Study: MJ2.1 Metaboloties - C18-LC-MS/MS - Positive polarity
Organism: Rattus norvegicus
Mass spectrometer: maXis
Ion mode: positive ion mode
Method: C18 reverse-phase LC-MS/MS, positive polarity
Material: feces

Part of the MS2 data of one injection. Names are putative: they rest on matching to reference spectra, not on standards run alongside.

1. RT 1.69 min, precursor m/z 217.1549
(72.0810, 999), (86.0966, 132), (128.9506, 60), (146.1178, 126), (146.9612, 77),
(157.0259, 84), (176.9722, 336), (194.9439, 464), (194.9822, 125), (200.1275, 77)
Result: C10H21N2O3+; most likely C10H20N2O3 as [M+H]+. No structure assigned. Class: Carboxylic acids and derivatives.
Annotated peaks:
  72.0810: C4H10N+
  86.0966: C5H12N+
  146.1178: C7H16NO2+ (loss of C3H5NO)
  200.1275: C10H18NO3+ (loss of NH3)
Ranked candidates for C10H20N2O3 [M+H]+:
  Valylvaline, CC(C)C(N)C(=O)NC(C(=O)O)C(C)C: 0.13
  none of these: 0.87

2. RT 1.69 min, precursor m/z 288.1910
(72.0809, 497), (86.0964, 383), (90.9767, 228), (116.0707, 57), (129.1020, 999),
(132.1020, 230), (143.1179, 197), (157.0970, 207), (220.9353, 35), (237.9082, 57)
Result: C13H26N3O4+; most likely C13H25N3O4 as [M+H]+. No structure assigned. Class: Carboxylic acids and derivatives.
Annotated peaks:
  72.0809: C4H10N+
  86.0964: C5H12N+
  116.0707: C5H10NO2+
  129.1020: C6H13N2O+
  132.1020: C6H14NO2+
  143.1179: C7H15N2O+
  157.0970: C7H13N2O2+
Ranked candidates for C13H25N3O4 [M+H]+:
  Gly-Val-Leu, CC(C)CC(NC(=O)C(NC(=O)CN)C(C)C)C(=O)O: 0.32
  Gly-Val-Ile, CCC(C)C(NC(=O)C(NC(=O)CN)C(C)C)C(=O)O: 0.07
  none of these: 0.61

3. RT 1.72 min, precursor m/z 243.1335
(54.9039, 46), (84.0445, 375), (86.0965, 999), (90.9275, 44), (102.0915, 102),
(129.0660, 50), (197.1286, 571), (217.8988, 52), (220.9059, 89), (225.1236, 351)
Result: C11H19N2O4+; most likely C11H18N2O4 as [M+H]+. No structure assigned. Class: Carboxylic acids and derivatives.
Annotated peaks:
  84.0445: C4H6NO+
  86.0965: C5H12N+
  102.0915: C5H12NO+
  129.0660: C5H9N2O2+
  197.1286: C10H17N2O2+ (loss of CH2O2)
  225.1236: C11H17N2O3+ (loss of H2O)
Ranked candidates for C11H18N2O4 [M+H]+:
  3-(5-butan-2-yl-3,6-dioxopiperazin-2-yl)propanoic acid, CCC(C)C1NC(=O)C(CCC(=O)O)NC1=O: 0.07
  PyroglutamylIsoleucine, CCC(C)C(NC(=O)C1CCC(=O)N1)C(=O)O: 0.06
  Pyroglutamylleucine, CC(C)CC(NC(=O)C1CCC(=O)N1)C(=O)O: 0.05
  none of these: 0.82

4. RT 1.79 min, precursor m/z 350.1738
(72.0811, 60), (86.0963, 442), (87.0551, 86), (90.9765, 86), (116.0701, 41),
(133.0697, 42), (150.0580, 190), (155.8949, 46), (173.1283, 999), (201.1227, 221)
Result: C14H28N3O5S+; most likely C14H27N3O5S as [M+H]+. No structure assigned. Class: Carboxylic acids and derivatives.
Annotated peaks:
  72.0811: C4H10N+
  86.0963: C5H12N+
  87.0551: C3H7N2O+
  116.0701: C5H10NO2+
  150.0580: C5H12NO2S+
  173.1283: C8H17N2O2+
  201.1227: C9H17N2O3+
Ranked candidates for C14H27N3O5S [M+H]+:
  Ser-Ile-Met, CCC(C)C(NC(=O)C(N)CO)C(=O)NC(CCSC)C(=O)O: 0.11
  Ser-Leu-Met, CSCCC(NC(=O)C(CC(C)C)NC(=O)C(N)CO)C(=O)O: 0.06
  none of these: 0.83

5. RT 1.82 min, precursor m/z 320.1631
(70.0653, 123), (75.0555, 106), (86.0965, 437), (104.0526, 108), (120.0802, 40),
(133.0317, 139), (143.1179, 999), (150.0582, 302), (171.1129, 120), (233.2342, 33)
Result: C13H26N3O4S+; most likely C13H25N3O4S as [M+H]+. No structure assigned.
Annotated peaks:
  70.0653: C4H8N+
  75.0555: C2H7N2O+
  86.0965: C5H12N+
  104.0526: C4H10NS+
  120.0802: C8H10N+
  133.0317: C5H9O2S+
  143.1179: C7H15N2O+
  150.0582: C5H12NO2S+
  171.1129: C8H15N2O2+
Ranked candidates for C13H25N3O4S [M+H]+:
  Gly-Ile-Met, CCC(C)C(NC(=O)CN)C(=O)NC(CCSC)C(=O)O: 0.17
  none of these: 0.83

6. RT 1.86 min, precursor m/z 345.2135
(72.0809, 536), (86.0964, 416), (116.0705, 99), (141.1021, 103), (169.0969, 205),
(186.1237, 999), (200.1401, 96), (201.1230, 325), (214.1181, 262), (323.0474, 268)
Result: C15H29N4O5+; most likely C15H28N4O5 as [M+H]+. No structure assigned.
Annotated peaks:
  72.0809: C4H10N+
  86.0964: C5H12N+
  116.0705: C5H10NO2+
  141.1021: C7H13N2O+
  169.0969: C8H13N2O2+
  186.1237: C8H16N3O2+
  200.1401: C9H18N3O2+
  201.1230: C9H17N2O3+
  214.1181: C9H16N3O3+
Ranked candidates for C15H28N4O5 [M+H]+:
  Asn-Val-Ile, CCC(C)C(NC(=O)C(NC(=O)C(N)CC(N)=O)C(C)C)C(=O)O: 0.11
  Asn-Val-Leu, CC(C)CC(NC(=O)C(NC(=O)C(N)CC(N)=O)C(C)C)C(=O)O: 0.05
  none of these: 0.84

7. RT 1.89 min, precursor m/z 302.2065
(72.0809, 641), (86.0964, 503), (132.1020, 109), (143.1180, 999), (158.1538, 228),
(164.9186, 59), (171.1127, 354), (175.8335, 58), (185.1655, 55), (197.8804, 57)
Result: C14H28N3O4+; most likely C14H27N3O4 as [M+H]+. No structure assigned.
Annotated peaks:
  72.0809: C4H10N+
  86.0964: C5H12N+
  132.1020: C6H14NO2+
  143.1180: C7H15N2O+
  158.1538: C9H20NO+
  171.1127: C8H15N2O2+
  185.1655: C10H21N2O+
Ranked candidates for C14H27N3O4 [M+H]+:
  Ala-Val-Ile, CCC(C)C(NC(=O)C(NC(=O)C(C)N)C(C)C)C(=O)O: 0.17
  Ala-Val-Leu, CC(C)CC(NC(=O)C(NC(=O)C(C)N)C(C)C)C(=O)O: 0.12
  none of these: 0.71

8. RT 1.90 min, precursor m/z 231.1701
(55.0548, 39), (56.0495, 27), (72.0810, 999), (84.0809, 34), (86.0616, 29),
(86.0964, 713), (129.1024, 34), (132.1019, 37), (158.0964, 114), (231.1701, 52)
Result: C11H23N2O3+; most likely C11H22N2O3 as [M+H]+. No structure assigned. Class: Carboxylic acids and derivatives.
Annotated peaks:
  72.0810: C4H10N+
  86.0964: C5H12N+
  231.1701: C11H23N2O3+ precursor
Ranked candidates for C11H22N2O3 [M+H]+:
  Valylleucine, CC(C)CC(NC(=O)C(N)C(C)C)C(=O)O: 0.08
  ValylIsoleucine, CCC(C)C(NC(=O)C(N)C(C)C)C(=O)O: 0.05
  none of these: 0.87

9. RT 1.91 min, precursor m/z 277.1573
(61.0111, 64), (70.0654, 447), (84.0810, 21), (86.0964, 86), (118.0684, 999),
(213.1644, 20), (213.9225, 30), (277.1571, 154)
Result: C12H25N2O3S+; most likely C12H24N2O3S as [M+H]+. No structure assigned. Class: Carboxylic acids and derivatives.
Annotated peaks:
  61.0111: C2H5S+
  70.0654: C4H8N+
  86.0964: C5H12N+
  118.0684: C5H12NS+
  277.1571: C12H25N2O3S+ precursor

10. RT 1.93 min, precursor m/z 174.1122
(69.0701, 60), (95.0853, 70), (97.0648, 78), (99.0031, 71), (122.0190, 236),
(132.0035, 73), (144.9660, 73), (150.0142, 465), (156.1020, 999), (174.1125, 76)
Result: Composition C8H16NO3+; not identified further.
Annotated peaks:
  69.0701: C5H9+
  95.0853: C7H11+ (loss of CH5NO3)
  97.0648: C6H9O+ (loss of C2H7NO2)
  156.1020: C8H14NO2+ (loss of H2O)
  174.1125: C8H16NO3+ precursor

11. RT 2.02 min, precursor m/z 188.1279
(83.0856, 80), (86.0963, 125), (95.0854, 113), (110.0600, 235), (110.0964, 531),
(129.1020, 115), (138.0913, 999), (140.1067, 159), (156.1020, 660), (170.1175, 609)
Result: C9H18NO3+; most likely C9H17NO3 as [M+H]+. No structure assigned.
Annotated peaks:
  83.0856: C6H11+
  86.0963: C5H12N+
  95.0854: C7H11+ (loss of C2H7NO3)
  110.0600: C6H8NO+ (loss of C3H10O2)
  110.0964: C7H12N+ (loss of C2H6O3)
  138.0913: C8H12NO+ (loss of CH6O2)
  140.1067: C8H14NO+ (loss of CH4O2)
  156.1020: C8H14NO2+ (loss of CH4O)
  170.1175: C9H16NO2+ (loss of H2O)

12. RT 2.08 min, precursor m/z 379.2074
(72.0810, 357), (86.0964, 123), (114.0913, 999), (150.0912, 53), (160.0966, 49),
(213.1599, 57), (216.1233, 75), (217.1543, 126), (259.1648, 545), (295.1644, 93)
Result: C16H31N2O8+; most likely C16H30N2O8 as [M+H]+. No structure assigned. Class: Carboxylic acids and derivatives.
Annotated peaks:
  72.0810: C4H10N+
  86.0964: C5H12N+
  114.0913: C6H12NO+
  150.0912: C9H12NO+
  160.0966: C7H14NO3+
  213.1599: C11H21N2O2+
  216.1233: C10H18NO4+
  217.1543: C10H21N2O3+
  259.1648: C12H23N2O4+
  295.1644: C15H23N2O4+ (loss of CH8O4)

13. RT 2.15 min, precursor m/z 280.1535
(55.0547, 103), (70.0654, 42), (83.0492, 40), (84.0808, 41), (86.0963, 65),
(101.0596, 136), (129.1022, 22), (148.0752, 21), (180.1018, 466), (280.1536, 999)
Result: Composition C15H22NO4+; not identified further.
Annotated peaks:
  55.0547: C4H7+
  70.0654: C4H8N+
  83.0492: C5H7O+
  84.0808: C5H10N+
  86.0963: C5H12N+
  101.0596: C5H9O2+
  148.0752: C9H10NO+
  180.1018: C10H14NO2+
  280.1536: C15H22NO4+ precursor

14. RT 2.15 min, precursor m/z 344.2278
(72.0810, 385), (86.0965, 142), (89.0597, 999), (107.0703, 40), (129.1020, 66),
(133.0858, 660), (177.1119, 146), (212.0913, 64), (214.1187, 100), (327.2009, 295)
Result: Composition C14H34NO8+; not identified further. Class: Organooxygen compounds.
Annotated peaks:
  89.0597: C4H9O2+
  133.0858: C6H13O3+
  177.1119: C8H17O4+
  327.2009: C14H31O8+ (loss of NH3)

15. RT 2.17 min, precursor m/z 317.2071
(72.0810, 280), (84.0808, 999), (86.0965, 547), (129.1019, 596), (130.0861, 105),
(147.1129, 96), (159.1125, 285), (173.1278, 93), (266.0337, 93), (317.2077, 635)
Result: C15H29N2O5+; most likely C15H28N2O5 as [M+H]+. No structure assigned. Class: Carboxylic acids and derivatives.
Annotated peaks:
  72.0810: C4H10N+
  84.0808: C5H10N+
  86.0965: C5H12N+
  129.1019: C6H13N2O+
  130.0861: C6H12NO2+
  147.1129: C6H15N2O2+
  159.1125: C7H15N2O2+
  173.1278: C8H17N2O2+
  317.2077: C15H29N2O5+ precursor
Ranked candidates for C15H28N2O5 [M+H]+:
  9-[[(1S)-5-amino-1-carboxypentyl]amino]-9-oxononanoic acid, NCCCCC(NC(=O)CCCCCCCC(=O)O)C(=O)O (in silico): 0.15
  9-[[(5S)-5-amino-5-carboxypentyl]amino]-9-oxononanoic acid, NC(CCCCNC(=O)CCCCCCCC(=O)O)C(=O)O: 0.07
  none of these: 0.78

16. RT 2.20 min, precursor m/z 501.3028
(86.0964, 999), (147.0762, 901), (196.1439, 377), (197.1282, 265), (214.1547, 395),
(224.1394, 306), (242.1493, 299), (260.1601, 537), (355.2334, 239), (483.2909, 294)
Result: C22H41N6O7+; most likely C22H40N6O7 as [M+H]+. No structure assigned. Class: Polypeptides.
Annotated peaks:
  86.0964: C5H12N+
  147.0762: C5H11N2O3+
  196.1439: C10H18N3O+
  197.1282: C10H17N2O2+
  214.1547: C10H20N3O2+
  224.1394: C11H18N3O2+
  242.1493: C11H20N3O3+
  260.1601: C11H22N3O4+
  355.2334: C17H31N4O4+
  483.2909: C22H39N6O6+ (loss of H2O)
Ranked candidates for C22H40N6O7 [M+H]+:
  CC(C)CC(NC(=O)C(N)CCC(N)=O)C(=O)NC(CC(C)C)C(=O)NC(CCC(N)=O)C(=O)O (in silico): 0.11
  CCC(C)C(NC(=O)C(N)CCC(N)=O)C(=O)NC(CC(C)C)C(=O)NC(CCC(N)=O)C(=O)O (in silico): 0.04
  none of these: 0.85

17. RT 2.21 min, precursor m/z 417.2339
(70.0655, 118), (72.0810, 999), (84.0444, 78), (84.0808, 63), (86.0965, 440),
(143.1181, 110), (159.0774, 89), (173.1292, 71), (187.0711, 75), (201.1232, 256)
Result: C18H33N4O7+; most likely C18H32N4O7 as [M+H]+. No structure assigned.
Annotated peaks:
  70.0655: C4H8N+
  72.0810: C4H10N+
  84.0444: C4H6NO+
  84.0808: C5H10N+
  86.0965: C5H12N+
  143.1181: C7H15N2O+
  173.1292: C8H17N2O2+
  187.0711: C7H11N2O4+
  201.1232: C9H17N2O3+

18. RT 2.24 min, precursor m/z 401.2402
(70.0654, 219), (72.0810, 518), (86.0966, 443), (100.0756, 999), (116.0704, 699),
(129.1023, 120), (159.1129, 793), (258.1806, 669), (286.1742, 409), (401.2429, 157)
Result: C18H33N4O6+; most likely C18H32N4O6 as [M+H]+. No structure assigned. Class: Carboxylic acids and derivatives.
Annotated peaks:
  70.0654: C4H8N+
  72.0810: C4H10N+
  86.0966: C5H12N+
  100.0756: C5H10NO+
  116.0704: C5H10NO2+
  129.1023: C6H13N2O+
  159.1129: C7H15N2O2+
  258.1806: C12H24N3O3+
  401.2429: C18H33N4O6+ precursor

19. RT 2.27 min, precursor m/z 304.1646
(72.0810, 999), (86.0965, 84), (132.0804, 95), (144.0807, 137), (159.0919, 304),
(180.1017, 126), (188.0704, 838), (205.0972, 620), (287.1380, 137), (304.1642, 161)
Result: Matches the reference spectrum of Val-trp. Formula C16H21N3O3, ion [M+H]+, structure CC(C)C(N)C(=O)NC(Cc1c[nH]c2ccccc12)C(=O)O. A positional isomer or stereoisomer could give the same spectrum. Compound class: Organic acids and derivatives / Carboxylic acids and derivatives.
Annotated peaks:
  72.0810: C4H10N+ valine immonium
  86.0965: C5H12N+
  132.0804: C9H10N+ (piece *Cc1c[nH]c2ccccc12)
  144.0807: C10H10N+
  159.0919: C10H11N2+ tryptophan immonium
  180.1017: C10H14NO2+
  188.0704: C11H10NO2+ (piece *C(Cc1c[nH]c2ccccc12)C(=O)O)
  205.0972: C11H13N2O2+ (piece *NC(Cc1c[nH]c2ccccc12)C(=O)O)
  287.1380: C16H19N2O3+ (loss of NH3)
  304.1642: C16H22N3O3+ precursor

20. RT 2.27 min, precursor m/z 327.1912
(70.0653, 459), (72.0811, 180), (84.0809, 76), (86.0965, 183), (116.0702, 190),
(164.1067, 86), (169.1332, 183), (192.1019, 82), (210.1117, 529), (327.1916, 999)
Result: C16H27N2O5+; most likely C16H26N2O5 as [M+H]+. No structure assigned. Class: Carboxylic acids and derivatives.
Annotated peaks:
  70.0653: C4H8N+
  72.0811: C4H10N+
  84.0809: C5H10N+
  86.0965: C5H12N+
  116.0702: C5H10NO2+
  164.1067: C10H14NO+
  169.1332: C9H17N2O+
  192.1019: C11H14NO2+
  210.1117: C11H16NO3+
  327.1916: C16H27N2O5+ precursor

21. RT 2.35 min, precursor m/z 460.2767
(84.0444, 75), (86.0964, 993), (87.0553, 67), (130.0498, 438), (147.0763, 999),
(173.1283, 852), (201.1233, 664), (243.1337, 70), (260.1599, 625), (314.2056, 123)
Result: C20H38N5O7+; most likely C20H37N5O7 as [M+H]+. No structure assigned.
Annotated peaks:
  84.0444: C4H6NO+
  86.0964: C5H12N+
  87.0553: C3H7N2O+
  130.0498: C5H8NO3+
  147.0763: C5H11N2O3+
  173.1283: C8H17N2O2+
  201.1233: C9H17N2O3+
  243.1337: C11H19N2O4+
  260.1599: C11H22N3O4+

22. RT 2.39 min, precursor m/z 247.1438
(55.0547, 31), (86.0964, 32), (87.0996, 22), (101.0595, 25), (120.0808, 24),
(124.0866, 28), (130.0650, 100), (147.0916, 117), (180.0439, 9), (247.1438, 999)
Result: Composition C14H19N2O2+; not identified further.
Annotated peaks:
  55.0547: C4H7+
  86.0964: C5H12N+
  101.0595: C5H9O2+
  120.0808: C8H10N+
  130.0650: C9H8N+
  147.0916: C9H11N2+
  247.1438: C14H19N2O2+ precursor

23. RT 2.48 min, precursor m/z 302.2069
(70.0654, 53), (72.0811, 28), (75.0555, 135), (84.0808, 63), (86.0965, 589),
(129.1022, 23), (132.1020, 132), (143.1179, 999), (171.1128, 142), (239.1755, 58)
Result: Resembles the [M+H]+ spectrum of ValylIsoleucine (CCC(C)C(NC(=O)C(N)C(C)C)C(=O)O, m/z 231.1703); the precursor differs by +C3H5NO. Ion C14H28N3O4+, neutral C14H27N3O4. The formula is firmer than the structure.
Annotated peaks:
  70.0654: C4H8N+
  72.0811: C4H10N+
  84.0808: C5H10N+
  86.0965: C5H12N+
  129.1022: C6H13N2O+
  132.1020: C6H14NO2+
  143.1179: C7H15N2O+

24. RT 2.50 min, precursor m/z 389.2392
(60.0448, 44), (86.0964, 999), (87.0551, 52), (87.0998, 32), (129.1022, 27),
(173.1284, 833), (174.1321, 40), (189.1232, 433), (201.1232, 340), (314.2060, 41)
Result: C17H33N4O6+; most likely C17H32N4O6 as [M+H]+. No structure assigned. Class: Polypeptides.
Annotated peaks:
  60.0448: C2H6NO+
  86.0964: C5H12N+
  87.0551: C3H7N2O+
  173.1284: C8H17N2O2+
  189.1232: C8H17N2O3+
  201.1232: C9H17N2O3+
  314.2060: C15H28N3O4+ (loss of C2H5NO2)
Ranked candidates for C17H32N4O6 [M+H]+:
  CC(C)CC(NC(=O)C(N)CO)C(=O)NC(CC(C)C)C(=O)NCC(=O)O (in silico): 0.12
  CCC(C)C(NC(=O)C(N)CO)C(=O)NC(CC(C)C)C(=O)NCC(=O)O (in silico): 0.03
  none of these: 0.85

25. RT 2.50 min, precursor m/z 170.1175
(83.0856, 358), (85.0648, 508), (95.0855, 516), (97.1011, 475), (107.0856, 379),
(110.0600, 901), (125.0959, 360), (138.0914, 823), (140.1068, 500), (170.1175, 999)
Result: Composition C9H16NO2+; not identified further.
Annotated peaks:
  83.0856: C6H11+ (loss of C3H5NO2)
  85.0648: C5H9O+ (loss of C4H7NO)
  95.0855: C7H11+ (loss of C2H5NO2)
  97.1011: C7H13+ (loss of C2H3NO2)
  107.0856: C8H11+ (loss of CH5NO2)
  110.0600: C6H8NO+ (loss of C3H8O)
  125.0959: C8H13O+ (loss of CH3NO)
  138.0914: C8H12NO+ (loss of CH4O)
  140.1068: C8H14NO+ (loss of CH2O)
  170.1175: C9H16NO2+ precursor

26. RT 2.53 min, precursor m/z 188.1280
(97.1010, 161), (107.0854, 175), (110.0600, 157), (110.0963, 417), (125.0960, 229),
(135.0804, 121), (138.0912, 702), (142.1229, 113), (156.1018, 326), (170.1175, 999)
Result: C9H18NO3+; most likely C9H17NO3 as [M+H]+. No structure assigned.
Annotated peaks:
  97.1010: C7H13+ (loss of C2H5NO3)
  107.0854: C8H11+ (loss of CH7NO3)
  110.0600: C6H8NO+ (loss of C3H10O2)
  110.0963: C7H12N+ (loss of C2H6O3)
  125.0960: C8H13O+ (loss of CH5NO2)
  135.0804: C9H11O+ (loss of 2 H2O + NH3)
  138.0912: C8H12NO+ (loss of CH6O2)
  142.1229: C8H16NO+ (loss of CH2O2)
  156.1018: C8H14NO2+ (loss of CH4O)
  170.1175: C9H16NO2+ (loss of H2O)

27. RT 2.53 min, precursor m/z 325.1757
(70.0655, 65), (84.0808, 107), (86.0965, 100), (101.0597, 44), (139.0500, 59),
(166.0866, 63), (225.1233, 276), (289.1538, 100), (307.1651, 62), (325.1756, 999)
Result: Level 4: C16H24N2O5 | [M+H]+.
Annotated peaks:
  70.0655: C4H8N+
  84.0808: C5H10N+
  86.0965: C5H12N+
  101.0597: C5H9O2+
  139.0500: C6H7N2O2+
  166.0866: C9H12NO2+
  225.1233: C11H17N2O3+
  289.1538: C16H21N2O3+ (loss of 2 H2O)
  307.1651: C16H23N2O4+ (loss of H2O)
  325.1756: C16H25N2O5+ precursor

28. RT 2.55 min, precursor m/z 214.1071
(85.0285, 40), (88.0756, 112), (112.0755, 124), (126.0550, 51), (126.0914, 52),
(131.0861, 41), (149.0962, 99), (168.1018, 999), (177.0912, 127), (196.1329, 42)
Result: C10H16NO4+; most likely C10H15NO4 as [M+H]+. No structure assigned. Class: Carboxylic acids and derivatives.
Annotated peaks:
  85.0285: C4H5O2+
  88.0756: C4H10NO+
  112.0755: C6H10NO+
  126.0550: C6H8NO2+ (loss of C4H8O2)
  126.0914: C7H12NO+ (loss of C3H4O3)
  168.1018: C9H14NO2+ (loss of CH2O2)

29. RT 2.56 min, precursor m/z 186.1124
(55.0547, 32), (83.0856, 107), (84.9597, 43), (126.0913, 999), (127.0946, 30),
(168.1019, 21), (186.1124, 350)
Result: Composition C9H16NO3+; not identified further.
Annotated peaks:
  83.0856: C6H11+
  126.0913: C7H12NO+ (loss of C2H4O2)
  186.1124: C9H16NO3+ precursor

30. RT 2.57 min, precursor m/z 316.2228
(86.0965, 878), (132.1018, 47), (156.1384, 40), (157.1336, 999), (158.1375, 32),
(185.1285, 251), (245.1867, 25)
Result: C15H30N3O4+; most likely C15H29N3O4 as [M+H]+. No structure assigned.
Annotated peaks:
  86.0965: C5H12N+
  132.1018: C6H14NO2+
  156.1384: C9H18NO+
  157.1336: C8H17N2O+
  185.1285: C9H17N2O2+
Ranked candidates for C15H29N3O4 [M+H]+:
  Ala-Ile-Ile, CCC(C)C(NC(=O)C(NC(=O)C(C)N)C(C)CC)C(=O)O: 0.08
  Ala-Ile-Leu, CCC(C)C(NC(=O)C(C)N)C(=O)NC(CC(C)C)C(=O)O: 0.06
  Ala-Leu-Ile, CCC(C)C(NC(=O)C(CC(C)C)NC(=O)C(C)N)C(=O)O: 0.05
  Ala-Leu-Leu, CC(C)CC(NC(=O)C(CC(C)C)NC(=O)C(C)N)C(=O)O: 0.03
  none of these: 0.78
